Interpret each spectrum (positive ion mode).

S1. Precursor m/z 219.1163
mz: 71.0497, int: 42 (C4H7O+)
mz: 72.0450, int: 23 (C3H6NO+)
mz: 78.0376, int: 21 (C2H8NS+)
mz: 100.0761, int: 22 (C5H10NO+)
mz: 102.0375, int: 22 (C4H8NS+)
mz: 114.0378, int: 8 (C5H8NS+)
mz: 120.0479, int: 7 (C4H10NOS+ (C5H9NO lost))
mz: 120.0811, int: 6 (C8H10N+ (CH9NO2S lost))
mz: 131.0637, int: 13 (C5H11N2S+ (C4H8O2 lost))
mz: 132.0479, int: 22 (C5H10NOS+ (C4H9NO lost))
mz: 142.0863, int: 100 (C7H12NO2+ (C2H7NS lost))
mz: 149.0743, int: 64 (C5H13N2OS+ (C4H6O lost))
mz: 203.1441, int: 6
mz: 219.1165, int: 11 (C9H19N2O2S+ precursor)
Interpretation: Ion C9H19N2O2S+, likely [M+H]+ of C9H18N2O2S; structure open. Estimated probability 0.98. Eluted at 3.1 min.
Possible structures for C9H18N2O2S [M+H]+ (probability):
CC(C)C(=O)NCCC(=O)NCCS (in silico): 16%
N-[3-oxo-3-(2-sulfanylethylamino)propyl]butanamide, CCCC(=O)NCCC(=O)NCCS: 8%
none of these: 76%

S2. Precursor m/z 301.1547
mz: 91.0547, int: 6 (C7H7+)
mz: 107.0493, int: 5 (C7H7O+)
mz: 119.0494, int: 10 (C8H7O+)
mz: 121.0650, int: 44 (C8H9O+)
mz: 136.0757, int: 100 (C8H10NO+)
mz: 138.0914, int: 14 (C8H12NO+)
mz: 178.0856, int: 5 (C10H12NO2+)
mz: 185.0710, int: 5 (C11H9N2O+)
mz: 211.0864, int: 23 (C13H11N2O+ (C4H10O2 lost))
mz: 221.2614, int: 4
mz: 239.0813, int: 21 (C14H11N2O2+ (C3H10O lost))
mz: 247.0863, int: 5
mz: 265.0952, int: 4
mz: 283.1077, int: 59
Interpretation: Ion C17H21N2O3+, likely [M+H]+ of C17H20N2O3; structure open. Estimated probability 1.00. Eluted at 2.0 min.
Possible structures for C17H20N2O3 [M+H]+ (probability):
NC(Cc1ccc(O)cc1)C(=O)NCCc1ccc(O)cc1 (in silico): 22%
none of these: 78%

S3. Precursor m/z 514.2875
mz: 70.0658, int: 100 (C4H8N+)
mz: 72.0814, int: 37 (C4H10N+)
mz: 187.0715, int: 10 (C7H11N2O4+)
mz: 229.1546, int: 91 (C11H21N2O3+)
Interpretation: Composition C23H40N5O8+; not identified further. Estimated probability 0.99. Eluted at 2.4 min.

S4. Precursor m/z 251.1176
mz: 105.0702, int: 100 (C8H9+)
mz: 147.0549, int: 7 (C8H7N2O+)
mz: 219.8773, int: 10
mz: 251.1176, int: 42 (C16H15N2O+ precursor)
Interpretation: Ion C16H15N2O+, likely [M+H]+ of C16H14N2O; structure open. Estimated probability 0.92. Eluted at 2.9 min.
Possible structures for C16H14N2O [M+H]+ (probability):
3-[(2-methylphenyl)methyl]quinazolin-4-one, Cc1ccccc1Cn1cnc2ccccc2c1=O: 20%
none of these: 80%

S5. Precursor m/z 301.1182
mz: 91.0545, int: 7 (C7H7+)
mz: 119.0491, int: 5 (C8H7O+)
mz: 121.0650, int: 41 (C8H9O+)
mz: 136.0758, int: 87 (C8H10NO+)
mz: 138.0913, int: 10 (C8H12NO+)
mz: 178.0866, int: 6 (C10H12NO2+)
mz: 185.0708, int: 10 (C11H9N2O+)
mz: 211.0863, int: 31 (C13H11N2O+ (C3H6O3 lost))
mz: 222.7589, int: 5
mz: 239.0813, int: 33 (C14H11N2O2+ (C2H6O2 lost))
mz: 247.0859, int: 6
mz: 265.0959, int: 6
mz: 283.1076, int: 100 (C16H15N2O3+ (H2O lost))
mz: 301.1182, int: 4 (C16H17N2O4+ precursor)
Interpretation: Ion C16H17N2O4+, likely [M+H]+ of C16H16N2O4; structure open. Estimated probability 0.95. Eluted at 2.0 min.

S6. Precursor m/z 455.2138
mz: 70.0658, int: 100 (C4H8N+)
mz: 84.0448, int: 8 (C4H6NO+)
mz: 169.1330, int: 4 (C9H17N2O+)
mz: 193.0648, int: 3
mz: 213.0860, int: 5
mz: 215.1392, int: 55 (C10H19N2O3+)
mz: 219.0010, int: 18 (C6H5NO8+•)
mz: 222.1488, int: 3
mz: 232.0499, int: 3
mz: 297.0495, int: 3
Interpretation: Ion C20H31N4O8+, likely [M+H]+ of C20H30N4O8; structure open. Estimated probability 0.93. Eluted at 1.8 min.
Possible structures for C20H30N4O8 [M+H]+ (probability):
CC(C)C(NC(=O)C1CCCN1C(=O)C(CCC(=O)O)NC(=O)C1CCC(=O)N1)C(=O)O (in silico): 20%
none of these: 80%

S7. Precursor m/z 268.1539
mz: 70.0656, int: 10 (C4H8N+)
mz: 74.0967, int: 5 (C4H12N+)
mz: 86.0970, int: 6 (C5H12N+)
mz: 105.0701, int: 12 (C8H9+)
mz: 112.0759, int: 10 (C6H10NO+)
mz: 121.0650, int: 100 (C8H9O+)
mz: 130.0864, int: 6 (C6H12NO2+)
mz: 138.0916, int: 23 (C8H12NO+)
mz: 164.0706, int: 17 (C9H10NO2+)
mz: 212.1034, int: 5
mz: 224.8938, int: 8
mz: 232.1320, int: 6
mz: 250.1440, int: 9 (C14H20NO3+ (H2O lost))
mz: 268.1537, int: 9 (C14H22NO4+ precursor)
Interpretation: Ion C14H22NO4+, likely [M+H]+ of C14H21NO4; structure open. Estimated probability 0.98. Eluted at 2.5 min.
Possible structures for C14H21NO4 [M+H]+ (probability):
CC(C)(CO)C(O)C(=O)NCCc1ccc(O)cc1 (in silico): 22%
none of these: 78%

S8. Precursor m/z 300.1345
mz: 70.0658, int: 34 (C4H8N+)
mz: 121.0648, int: 8 (C8H9O+)
mz: 139.0866, int: 22 (C7H11N2O+)
mz: 155.0814, int: 16 (C7H11N2O2+)
mz: 157.0761, int: 32 (C10H9N2+)
mz: 158.0601, int: 9 (C10H8NO+)
mz: 167.0816, int: 13 (C8H11N2O2+)
mz: 175.0866, int: 30 (C10H11N2O+)
mz: 217.7673, int: 11
mz: 254.1289, int: 12 (C15H16N3O+ (CH2O2 lost))
mz: 255.1127, int: 100 (C15H15N2O2+ (CH3NO lost))
mz: 282.1239, int: 47 (C16H16N3O2+ (H2O lost))
mz: 283.1076, int: 13 (C16H15N2O3+ (NH3 lost))
mz: 300.1341, int: 39 (C16H18N3O3+ precursor)
Interpretation: Ion C16H18N3O3+, likely [M+H]+ of C16H17N3O3; structure open. Estimated probability 0.93. Eluted at 2.1 min.
Possible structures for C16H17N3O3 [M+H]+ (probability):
O=C1C2CC3(O)c4ccccc4NC3N2C(=O)C2CCCN12: 50%
O=C1C(CC23OC2Nc2ccccc23)N=C(O)C2CCCN12 (in silico): 4%
none of these: 46%

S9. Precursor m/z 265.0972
mz: 96.9145, int: 1
mz: 121.0649, int: 5 (C8H9O+)
mz: 145.0760, int: 4 (C9H9N2+)
mz: 185.0712, int: 1 (C11H9N2O+ (C5H4O lost))
mz: 206.0837, int: 20 (C14H10N2+•)
mz: 207.0918, int: 5 (C14H11N2+ (C2H2O2 lost))
mz: 219.0922, int: 2 (C15H11N2+ (CH2O2 lost))
mz: 235.0863, int: 3 (C15H11N2O+ (CH2O lost))
mz: 247.0862, int: 13 (C16H11N2O+ (H2O lost))
mz: 247.1126, int: 1
mz: 249.7192, int: 1
mz: 265.0970, int: 100 (C16H13N2O2+ precursor)
Interpretation: Ion formula probably C16H13N2O2+. Estimated probability 0.66. Eluted at 2.9 min.
Possible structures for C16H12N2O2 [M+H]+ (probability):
Perlolyrine, OCc1ccc(-c2nccc3c2[nH]c2ccccc23)o1: 46%
[2-(9H-pyrido[3,4-b]indol-1-yl)furan-3-yl]methanol, OCc1ccoc1-c1nccc2c1[nH]c1ccccc12: 6%
none of these: 48%

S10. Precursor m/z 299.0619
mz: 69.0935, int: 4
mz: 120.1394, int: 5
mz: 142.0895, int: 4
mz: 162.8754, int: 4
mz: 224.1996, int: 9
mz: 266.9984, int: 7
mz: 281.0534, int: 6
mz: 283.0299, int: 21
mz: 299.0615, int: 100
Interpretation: No confident match or formula. Eluted at 1.7 min.

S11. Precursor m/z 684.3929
mz: 50.0147, int: 5
mz: 68.0681, int: 6
mz: 70.0657, int: 78 (C4H8N+)
mz: 86.0969, int: 78 (C5H12N+)
mz: 162.8389, int: 6
mz: 206.0968, int: 6 (C15H12N+)
mz: 213.0864, int: 12 (C9H13N2O4+)
mz: 215.1390, int: 52 (C10H19N2O3+)
mz: 217.9977, int: 6
mz: 224.9023, int: 12
mz: 230.1133, int: 78 (C9H16N3O4+)
mz: 243.1339, int: 100 (C11H19N2O4+)
mz: 356.2165, int: 25
Interpretation: Composition C31H54N7O10+; not identified further. Estimated probability 0.98. Eluted at 2.6 min.

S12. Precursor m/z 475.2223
mz: 56.0501, int: 5 (C3H6N+)
mz: 70.0658, int: 100 (C4H8N+)
mz: 153.0661, int: 3
mz: 171.0762, int: 17 (C7H11N2O3+)
mz: 183.1490, int: 3
mz: 219.0795, int: 8 (C8H15N2O3S+)
mz: 224.8978, int: 4
mz: 229.1546, int: 69 (C11H21N2O3+)
Interpretation: Composition C20H35N4O7S+; not identified further. Estimated probability 1.00. Eluted at 2.4 min.

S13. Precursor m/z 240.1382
mz: 105.0702, int: 100 (C8H9+)
mz: 158.1534, int: 3
mz: 222.1278, int: 3
mz: 240.1382, int: 15 (C16H18NO+ precursor)
Interpretation: Composition C16H18NO+; not identified further. Estimated probability 0.98. Eluted at 3.0 min.

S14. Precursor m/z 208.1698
mz: 121.0650, int: 100 (C8H9O+ (C5H13N lost))
mz: 149.0593, int: 6
mz: 174.9859, int: 9
mz: 184.9693, int: 38
mz: 208.1698, int: 14 (C13H22NO+ precursor)
Interpretation: Composition C13H22NO+; not identified further. Estimated probability 1.00. Eluted at 2.3 min.

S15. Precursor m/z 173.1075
mz: 90.9035, int: 1
mz: 91.0547, int: 10 (C7H7+ (C4H6N2 lost))
mz: 95.0608, int: 15 (C5H7N2+ (C6H6 lost))
mz: 105.0703, int: 1 (C8H9+ (C3H4N2 lost))
mz: 111.0443, int: 1
mz: 117.0703, int: 1 (C9H9+ (C2H4N2 lost))
mz: 149.9403, int: 3
mz: 173.1073, int: 100 (C11H13N2+ precursor)
Interpretation: Composition C11H13N2+; not identified further. Estimated probability 1.00. Eluted at 1.7 min.

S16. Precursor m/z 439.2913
mz: 70.0657, int: 100 (C4H8N+)
mz: 86.0969, int: 57 (C5H12N+)
mz: 98.0601, int: 6 (C5H8NO+)
mz: 116.0709, int: 26 (C5H10NO2+)
mz: 183.1492, int: 71 (C10H19N2O+)
mz: 211.1439, int: 73 (C11H19N2O2+)
mz: 229.1541, int: 12 (C11H21N2O3+)
mz: 324.2267, int: 10
mz: 326.2065, int: 6
Interpretation: Ion C22H39N4O5+, likely [M+H]+ of C22H38N4O5; structure open. Estimated probability 0.97. Eluted at 2.8 min.
Possible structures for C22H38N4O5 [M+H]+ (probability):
CC(C)CC(N)C(=O)N1CCCC1C(=O)N1CCCC1C(=O)NC(CC(C)C)C(=O)O: 4%
CCC(C)C(NC(=O)C1CCCN1C(=O)C1CCCN1C(=O)C(N)CC(C)C)C(=O)O (in silico): 4%
CCC(C)C(N)C(=O)N1CCCC1C(=O)N1CCCC1C(=O)NC(C(=O)O)C(C)CC (in silico): 3%
CCC(C)C(N)C(=O)N1CCCC1C(=O)N1CCCC1C(=O)NC(CC(C)C)C(=O)O (in silico): 3%
none of these: 86%

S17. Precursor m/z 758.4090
mz: 70.0657, int: 100 (C4H8N+)
mz: 72.0815, int: 4
mz: 120.0807, int: 4
mz: 171.1124, int: 5 (C8H15N2O2+)
mz: 183.1128, int: 3
mz: 199.1077, int: 22 (C9H15N2O3+)
mz: 217.1340, int: 20 (C13H17N2O+)
mz: 221.7773, int: 7
mz: 227.1027, int: 28 (C10H15N2O4+)
mz: 229.1190, int: 14
mz: 245.1317, int: 9
mz: 344.1815, int: 43 (C15H26N3O6+)
mz: 491.2457, int: 3
mz: 588.3030, int: 4
Interpretation: Ion C37H56N7O10+, likely [M+H]+ of C37H55N7O10; structure open. Estimated probability 0.99. Eluted at 3.0 min.
Possible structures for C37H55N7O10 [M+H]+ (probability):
CC(NC(=O)C(N)C(C)C)C(=O)N1CCCC1C(=O)NC(Cc1ccccc1)C(=O)N1CCCC1C(=O)NC(CCC(=O)O)C(=O)NC(C(=O)O)C(C)C (in silico): 19%
none of these: 81%

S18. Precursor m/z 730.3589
mz: 70.0657, int: 100 (C4H8N+)
mz: 84.0813, int: 14 (C5H10N+)
mz: 101.1073, int: 3
mz: 129.1023, int: 13 (C6H13N2O+)
mz: 130.0863, int: 6 (C6H12NO2+)
mz: 147.1125, int: 11 (C6H15N2O2+)
mz: 167.0812, int: 7 (C8H11N2O2+)
mz: 217.1332, int: 18 (C13H17N2O+)
mz: 226.1542, int: 8
mz: 244.1658, int: 37 (C11H22N3O3+)
mz: 340.1324, int: 8 (C15H22N3O4S+)
mz: 488.2776, int: 3
mz: 730.3518, int: 11 (C35H52N7O8S+ precursor)
Interpretation: Ion C35H52N7O8S+, likely [M+H]+ of C35H51N7O8S; structure open. Estimated probability 0.99. Eluted at 2.8 min.
Possible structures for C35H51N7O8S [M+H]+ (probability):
CSCCC(NC(=O)C1CCC(=O)N1)C(=O)N1CCCC1C(=O)NC(Cc1ccccc1)C(=O)N1CCCC1C(=O)NC(CCCCN)C(=O)O (in silico): 23%
none of these: 77%

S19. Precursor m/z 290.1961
mz: 57.0705, int: 11 (C4H9+)
mz: 74.0970, int: 100 (C4H12N+)
Interpretation: Composition C14H28NO5+; not identified further. Estimated probability 0.94. Eluted at 2.5 min.

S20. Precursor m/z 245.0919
mz: 70.0657, int: 89 (C4H8N+)
mz: 91.0546, int: 100 (C7H7+)
mz: 98.0604, int: 23 (C5H8NO+)
mz: 120.0810, int: 82 (C8H10N+)
mz: 121.0648, int: 23 (C8H9O+)
mz: 130.0652, int: 47 (C9H8N+)
mz: 147.0917, int: 14 (C9H11N2+ (C4H2O3 lost))
mz: 154.0734, int: 16 (C7H10N2O2+•)
mz: 157.0753, int: 17 (C10H9N2+ (C3H4O3 lost))
mz: 158.0600, int: 14 (C10H8NO+ (C3H5NO2 lost))
mz: 175.0864, int: 69 (C10H11N2O+ (C3H2O2 lost))
mz: 203.0816, int: 58 (C11H11N2O2+ (C2H2O lost))
mz: 217.1333, int: 14
mz: 245.0931, int: 11 (C13H13N2O3+ precursor)
Interpretation: Composition C13H13N2O3+; not identified further. Possibly formed in the source. Estimated probability 0.99. Eluted at 1.3 min.

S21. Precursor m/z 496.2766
mz: 70.0658, int: 100 (C4H8N+)
mz: 114.0923, int: 3
mz: 183.0771, int: 7 (C8H11N2O3+)
mz: 183.1492, int: 24 (C10H19N2O+)
mz: 185.2130, int: 4
mz: 221.9235, int: 9
mz: 266.1129, int: 18 (C12H16N3O4+)
mz: 351.2030, int: 16 (C17H27N4O4+)
mz: 381.6993, int: 3
Interpretation: Ion C23H38N5O7+, likely [M+H]+ of C23H37N5O7; structure open. Estimated probability 0.93. Eluted at 2.6 min.
Possible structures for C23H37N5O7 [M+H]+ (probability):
CCC(C)C(NC(=O)C1CCCN1C(=O)CNC(=O)C1CCC(=O)N1)C(=O)NC(C(=O)O)C(C)C (in silico): 8%
CC(C)CC(NC(=O)C1CCCN1C(=O)CNC(=O)C1CCC(=O)N1)C(=O)NC(C(=O)O)C(C)C (in silico): 6%
none of these: 86%

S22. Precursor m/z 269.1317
mz: 56.0502, int: 68 (C3H6N+)
mz: 61.0111, int: 25 (C2H5S+)
mz: 84.9602, int: 57
mz: 101.0708, int: 19 (C4H9N2O+)
mz: 102.9705, int: 13
mz: 104.0532, int: 100 (C4H10NS+)
mz: 121.0651, int: 58 (C8H9O+)
mz: 138.0909, int: 17 (C8H12NO+)
mz: 181.0964, int: 25 (C9H13N2O2+ (C4H8S lost))
mz: 221.1278, int: 27 (C12H17N2O2+ (CH4S lost))
mz: 224.8939, int: 11
mz: 259.0941, int: 14
Interpretation: Ion C13H21N2O2S+, likely [M+H]+ of C13H20N2O2S; structure open. Estimated probability 1.00. Eluted at 1.9 min.
Possible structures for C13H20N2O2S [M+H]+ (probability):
CSCCC(N)C(=O)NCCc1ccc(O)cc1 (in silico): 22%
none of these: 78%

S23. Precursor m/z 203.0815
mz: 83.0609, int: 24 (C4H7N2+)
mz: 121.0285, int: 25 (C7H5O2+ (C4H6N2 lost))
mz: 121.0650, int: 12 (C8H9O+ (C3H2N2O lost))
mz: 127.0503, int: 100 (C5H7N2O2+ (C6H4 lost))
mz: 155.0815, int: 5
mz: 203.0814, int: 42 (C11H11N2O2+ precursor)
Interpretation: Composition C11H11N2O2+; not identified further. Possibly formed in the source. Estimated probability 0.99. Eluted at 1.3 min.

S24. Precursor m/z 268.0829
mz: 74.0966, int: 4
mz: 105.0699, int: 10
mz: 135.0300, int: 10 (C5H3N4O+)
mz: 148.1111, int: 3
mz: 154.1586, int: 8
mz: 162.0410, int: 6 (C6H4N5O+)
mz: 165.0406, int: 4 (C6H5N4O2+)
mz: 176.1069, int: 5
mz: 180.0515, int: 68 (C6H6N5O2+ (C7H4 lost))
mz: 181.0354, int: 5
mz: 208.0465, int: 45
mz: 223.0610, int: 8 (C12H7N4O+ (CH3NO lost))
mz: 224.8976, int: 5
mz: 268.0826, int: 100 (C13H10N5O2+ precursor)
Interpretation: Ion C13H10N5O2+, likely [M+H]+ of C13H9N5O2; structure open. Estimated probability 0.97. Eluted at 2.8 min.
Possible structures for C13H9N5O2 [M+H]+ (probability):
Nc1nc(=O)c2nc(C(=O)c3ccccc3)cnc2[nH]1 (in silico): 14%
Nc1nc2nc(C(=O)c3ccccc3)cnc2c(=O)[nH]1 (in silico): 8%
none of these: 78%

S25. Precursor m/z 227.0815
mz: 86.0968, int: 8
mz: 90.9771, int: 5
mz: 110.1490, int: 5
mz: 132.0445, int: 37 (C8H6NO+ (C5H5NO lost))
mz: 167.0494, int: 5 (C12H7O+ (CH4N2O lost))
mz: 171.0913, int: 12 (C11H11N2+ (C2O2 lost))
mz: 182.0597, int: 19 (C12H8NO+ (CH3NO lost))
mz: 184.0752, int: 6 (C12H10NO+ (HNCO lost))
mz: 199.0861, int: 19 (C12H11N2O+ (CO lost))
mz: 208.7614, int: 4
mz: 209.1076, int: 6
mz: 210.0554, int: 43 (C13H8NO2+ (NH3 lost))
mz: 221.7753, int: 14
mz: 227.0815, int: 100 (C13H11N2O2+ precursor)
Interpretation: Composition C13H11N2O2+; not identified further. Estimated probability 0.99. Eluted at 2.5 min.

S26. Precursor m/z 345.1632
mz: 93.0702, int: 5 (C7H9+)
mz: 103.0546, int: 4 (C8H7+)
mz: 121.0650, int: 91 (C8H9O+)
mz: 177.1018, int: 9 (C10H13N2O+)
mz: 220.8487, int: 9
mz: 225.1055, int: 59 (C11H17N2OS+)
mz: 317.0612, int: 7
mz: 345.1629, int: 100 (C19H25N2O2S+ precursor)
Interpretation: Composition C19H25N2O2S+; not identified further. Estimated probability 0.99. Eluted at 2.8 min.

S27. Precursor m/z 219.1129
mz: 72.0450, int: 5 (C3H6NO+)
mz: 91.0548, int: 3
mz: 120.0810, int: 100 (C8H10N+ (C4H5NO2 lost))
mz: 128.0582, int: 4
mz: 146.0965, int: 13 (C10H12N+ (C2H3NO2 lost))
mz: 174.0913, int: 7
mz: 191.1179, int: 7 (C11H15N2O+ (CO lost))
mz: 219.1130, int: 11 (C12H15N2O2+ precursor)
Interpretation: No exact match. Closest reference: Prolylyphenylalanine, O=C(O)C(Cc1ccccc1)N=C(O)C1CCCN1 ([M+H-H2O]+ 245.1285), shifted by -26.0157 (-C2H2). (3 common, 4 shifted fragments) Ion formula C12H15N2O2+. The formula is firmer than the structure. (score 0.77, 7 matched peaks). Eluted at 2.1 min.

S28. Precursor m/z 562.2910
mz: 56.0500, int: 9 (C3H6N+)
mz: 61.0111, int: 4 (C2H5S+)
mz: 70.0658, int: 100 (C4H8N+)
mz: 74.0606, int: 4 (C3H8NO+)
mz: 77.0429, int: 3
mz: 104.0532, int: 36 (C4H10NS+)
mz: 130.0863, int: 4
mz: 141.0654, int: 5 (C6H9N2O2+)
mz: 175.1078, int: 3
mz: 185.0924, int: 21 (C8H13N2O3+)
mz: 203.1022, int: 7 (C8H15N2O4+)
mz: 224.8975, int: 5
mz: 229.1545, int: 86 (C11H21N2O3+)
mz: 523.5931, int: 4
Interpretation: Ion C24H44N5O8S+, likely [M+H]+ of C24H43N5O8S; structure open. Estimated probability 0.95. Eluted at 2.5 min.
Possible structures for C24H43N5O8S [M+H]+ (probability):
CSCCC(NC(=O)C(NC(=O)C(N)C(C)O)C(C)O)C(=O)N1CCCC1C(=O)NC(CC(C)C)C(=O)O (in silico): 7%
CCC(C)C(NC(=O)C1CCCN1C(=O)C(CCSC)NC(=O)C(NC(=O)C(N)C(C)O)C(C)O)C(=O)O (in silico): 5%
none of these: 88%

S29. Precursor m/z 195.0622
mz: 71.0610, int: 7 (C3H7N2+)
mz: 77.0062, int: 5 (C2H5OS+)
mz: 78.9677, int: 15 (CH3S2+)
mz: 106.9987, int: 100 (C3H7S2+ (C3H8N2O lost))
mz: 118.0324, int: 32 (C4H8NOS+ (C2H7NS lost))
mz: 124.0251, int: 19 (C3H10NS2+ (C3H5NO lost))
mz: 147.0587, int: 41 (C5H11N2OS+ (CH4S lost))
mz: 178.0356, int: 7 (C6H12NOS2+ (NH3 lost))
mz: 195.0622, int: 15 (C6H15N2OS2+ precursor)
Interpretation: Composition C6H15N2OS2+; not identified further. Estimated probability 0.99. Eluted at 2.7 min.

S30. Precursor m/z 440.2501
mz: 70.0658, int: 98 (C4H8N+)
mz: 130.0498, int: 14 (C5H8NO3+)
mz: 147.0764, int: 48 (C5H11N2O3+)
mz: 169.1333, int: 15 (C9H17N2O+)
mz: 170.8179, int: 7
mz: 218.7482, int: 38
mz: 227.1027, int: 7 (C10H15N2O4+)
mz: 235.0308, int: 5
mz: 244.1292, int: 100 (C10H18N3O4+)
mz: 357.2874, int: 6
Interpretation: Ion C20H34N5O6+, likely [M+H]+ of C20H33N5O6; structure open. Estimated probability 0.98. Eluted at 2.4 min.
Possible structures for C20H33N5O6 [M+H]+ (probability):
CC(C)C(NC(=O)C1CCCN1)C(=O)N1CCCC1C(=O)NC(CCC(N)=O)C(=O)O (in silico): 22%
none of these: 78%

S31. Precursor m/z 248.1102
mz: 61.0113, int: 14 (C2H5S+)
mz: 86.0968, int: 6 (C5H12N+)
mz: 99.0268, int: 7 (C5H7S+)
mz: 105.0702, int: 100 (C8H9+)
mz: 110.0603, int: 6 (C6H8NO+)
mz: 121.0652, int: 6 (C8H9O+)
mz: 124.0870, int: 5
mz: 127.0213, int: 50 (C6H7OS+)
mz: 200.1072, int: 29 (C13H14NO+ (CH4S lost))
mz: 201.1156, int: 6
mz: 203.1551, int: 5
mz: 224.8797, int: 6
mz: 225.0421, int: 5
mz: 248.1101, int: 15 (C14H18NOS+ precursor)
Interpretation: Ion C14H18NOS+, likely [M+H]+ of C14H17NOS; structure open. Estimated probability 0.93. Eluted at 2.3 min.
Possible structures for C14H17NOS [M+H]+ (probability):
CSC=CC=CC(=O)NCCc1ccccc1 (in silico): 13%
none of these: 87%

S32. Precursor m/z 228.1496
mz: 57.0705, int: 3
mz: 71.0859, int: 3
mz: 84.0812, int: 43 (C5H10N+)
mz: 145.0760, int: 100 (C9H9N2+ (C5H9N lost))
mz: 211.1228, int: 6 (C14H15N2+ (NH3 lost))
mz: 224.8894, int: 4
mz: 228.1492, int: 96 (C14H18N3+ precursor)
Interpretation: Ion C14H18N3+, likely [M+H]+ of C14H17N3; structure open. Estimated probability 0.98. Eluted at 2.3 min.

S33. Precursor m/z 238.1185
mz: 72.0814, int: 100 (C4H10N+)
mz: 75.0207, int: 6
mz: 83.0607, int: 15 (C4H7N2+)
mz: 111.0554, int: 28 (C5H7N2O+)
mz: 138.0914, int: 42 (C8H12NO+)
mz: 139.0502, int: 6 (C6H7N2O2+ (C5H9NO lost))
mz: 141.0659, int: 6 (C6H9N2O2+ (C5H7NO lost))
mz: 165.1023, int: 40 (C9H13N2O+ (C2H3NO2 lost))
mz: 182.0779, int: 5
mz: 193.0966, int: 28 (C10H13N2O2+ (CH3NO lost))
mz: 210.1235, int: 8 (C10H16N3O2+ (CO lost))
mz: 221.0926, int: 9 (C11H13N2O3+ (NH3 lost))
mz: 224.8873, int: 7
mz: 238.1189, int: 17 (C11H16N3O3+ precursor)
Interpretation: Ion C11H16N3O3+, likely [M+H]+ of C11H15N3O3; structure open. Estimated probability 0.74. Eluted at 2.5 min.

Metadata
Sample origin: Escherichia coli
MS platform: Q Exactive HF
Preparation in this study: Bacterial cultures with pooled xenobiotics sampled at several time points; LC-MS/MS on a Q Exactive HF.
This injection: time: time point 7; treatment: control (no xenobiotics); method: Q Exactive HF
Data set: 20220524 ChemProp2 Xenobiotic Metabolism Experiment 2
